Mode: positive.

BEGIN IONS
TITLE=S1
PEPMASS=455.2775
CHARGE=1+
69.070 35 C5H9+
71.049 36 C4H7O+
97.065 55 C6H9O+
111.080 48 C7H11O+
173.096 28 C12H13O+
297.148 30 C19H21O3+
410.193 60
411.196 34
437.268 70 C28H37O4+ (loss of H2O)
455.278 100 C28H39O5+ precursor
END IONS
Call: Ion formula C28H39O5+; adduct and structure open. Confidence 0.99. Elutes at 285 s.

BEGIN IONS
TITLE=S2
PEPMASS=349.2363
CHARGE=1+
81.070 53 C6H9+
95.085 34 C7H11+
109.101 37 C8H13+
123.044 44 C7H7O2+
141.054 31 C7H9O3+
209.189 35 C14H25O+
221.116 52 C13H17O3+
313.215 31 C21H29O2+ (loss of 2 H2O)
331.226 38 C21H31O3+ (loss of H2O)
349.236 100 C21H33O4+ precursor
END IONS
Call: Ion formula C21H33O4+; adduct and structure open. Class: Prenol lipids. Confidence 1.00. Elutes at 289 s.

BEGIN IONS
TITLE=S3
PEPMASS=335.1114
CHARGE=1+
229.085 10 C14H13O3+
239.070 10 C15H11O3+ (loss of C2H8O4)
257.080 100 C15H13O4+ (loss of C2H6O3)
258.084 9
270.042 21
275.091 12 C15H15O5+ (loss of C2H4O2)
288.052 22
289.055 9
293.057 27
294.060 14
END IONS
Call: Likely formula C17H18O7 ([M+H]+, ion C17H19O7+). Confidence 0.98. Elutes at 286 s.

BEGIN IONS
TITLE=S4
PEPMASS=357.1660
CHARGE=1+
177.052 51 C8H10NaO3+
178.055 2
190.062 1
203.104 42 C11H16NaO2+
204.107 3
357.166 100 C19H26NaO5+ precursor
END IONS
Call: Likely formula C19H26O5 ([M+Na]+, ion C19H26NaO5+). Confidence 0.92. Elutes at 289 s.

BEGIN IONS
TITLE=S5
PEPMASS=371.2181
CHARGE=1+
163.036 22 C7H8NaO3+
164.039 1
231.171 15 C14H24NaO+
232.174 1
353.038 1
371.218 100 C21H32NaO4+ precursor
END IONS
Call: Likely formula C21H32O4 ([M+Na]+, ion C21H32NaO4+). Confidence 0.91. Elutes at 291 s.
Chance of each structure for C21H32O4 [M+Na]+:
  ACTG toxin B, CC(C)=CCC=C(C)C1CCC(C)(O)C1CC1=C(O)CCC(O)C1=O 4%
  CC(C)=CCCC(C)C1(O)CCC2(C)OC3=C(CC21)C(=O)C(O)CC3 4%
  Tricycloalternarene I, CC(C)=CCCC(C)(O)C1CCC2(C)OC3=C(CC12)C(=O)C(O)CC3 4%
  not listed 88%

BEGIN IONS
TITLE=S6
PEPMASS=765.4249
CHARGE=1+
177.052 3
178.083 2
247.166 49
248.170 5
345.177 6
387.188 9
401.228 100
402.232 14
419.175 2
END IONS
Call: No annotation. Elutes at 288 s.

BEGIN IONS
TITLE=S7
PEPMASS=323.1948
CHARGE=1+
138.091 14 C8H12NO+
150.091 7 C9H12NO+
156.101 76 C8H14NO2+
157.105 3
168.101 10 C9H14NO2+
287.174 36 C17H23N2O2+ (loss of 2 H2O)
288.178 3
305.185 26 C17H25N2O3+ (loss of H2O)
306.188 2
323.195 100 C17H27N2O4+ precursor
END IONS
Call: Tentative composition C17H27N2O4+. Confidence 0.82. Elutes at 287 s.

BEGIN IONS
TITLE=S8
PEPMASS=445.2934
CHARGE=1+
295.205 6 C21H27O+
313.215 22 C21H29O2+
341.210 7 C22H29O3+
390.070 8
391.262 15 C27H35O2+ (loss of 3 H2O)
409.272 100 C27H37O3+ (loss of 2 H2O)
410.276 19
427.058 7
427.282 24 C27H39O4+ (loss of H2O)
445.293 38 C27H41O5+ precursor
END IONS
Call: Ion formula C27H41O5+; adduct and structure open. Confidence 1.00. Elutes at 284 s.

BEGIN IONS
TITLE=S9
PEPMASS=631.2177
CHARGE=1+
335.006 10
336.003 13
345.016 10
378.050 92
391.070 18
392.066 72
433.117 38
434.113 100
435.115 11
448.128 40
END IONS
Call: Unknown. Elutes at 285 s.

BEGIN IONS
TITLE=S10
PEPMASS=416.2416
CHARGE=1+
58.065 35 C3H8N+
84.044 31 C4H6NO+
102.055 30 C4H8NO2+
152.034 55 C7H6NO3+
170.044 36 C7H8NO4+
173.132 38 C13H17+
188.055 100 C7H10NO5+
332.185 33 C19H26NO4+ (loss of C5H8O)
398.231 32 C24H32NO4+ (loss of H2O)
416.245 40 C24H34NO5+ precursor
END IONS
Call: Likely formula C24H33NO5 ([M+H]+, ion C24H34NO5+). Confidence 0.98. Elutes at 290 s.

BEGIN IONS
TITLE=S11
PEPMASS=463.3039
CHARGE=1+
85.065 28 C5H9O+
113.059 22 C6H9O2+
123.080 13 C8H11O+
267.174 17
285.184 16 C19H25O2+
391.262 14 C27H35O2+ (loss of H8O4)
409.272 43 C27H37O3+ (loss of 3 H2O)
427.283 76 C27H39O4+ (loss of 2 H2O)
445.293 38 C27H41O5+ (loss of H2O)
463.304 100 C27H43O6+ precursor
END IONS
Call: Ion formula C27H43O6+; adduct and structure open. Confidence 1.00. Elutes at 286 s.

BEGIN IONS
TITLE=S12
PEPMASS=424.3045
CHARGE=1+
95.049 22 C6H7O+
123.044 34 C7H7O2+
155.070 28 C8H11O3+
187.148 23 C14H19+
189.163 40 C14H21+
311.200 28 C21H27O2+
343.226 83 C22H31O3+ (loss of C2H11NO2)
361.236 100 C22H33O4+ (loss of C2H9NO)
379.246 23 C22H35O5+ (loss of C2H7N)
407.256 24
END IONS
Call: Likely formula C24H38O5 ([M+NH4]+, ion C24H42NO5+). Class: Prenol lipids. Confidence 0.96. Elutes at 289 s.

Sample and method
Organism: Alternaria
Mass spectrometer: Q Exactive
Sample: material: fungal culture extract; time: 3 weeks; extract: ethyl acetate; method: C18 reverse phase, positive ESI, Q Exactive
Study: Chemical and Genetic Fungal Diversity
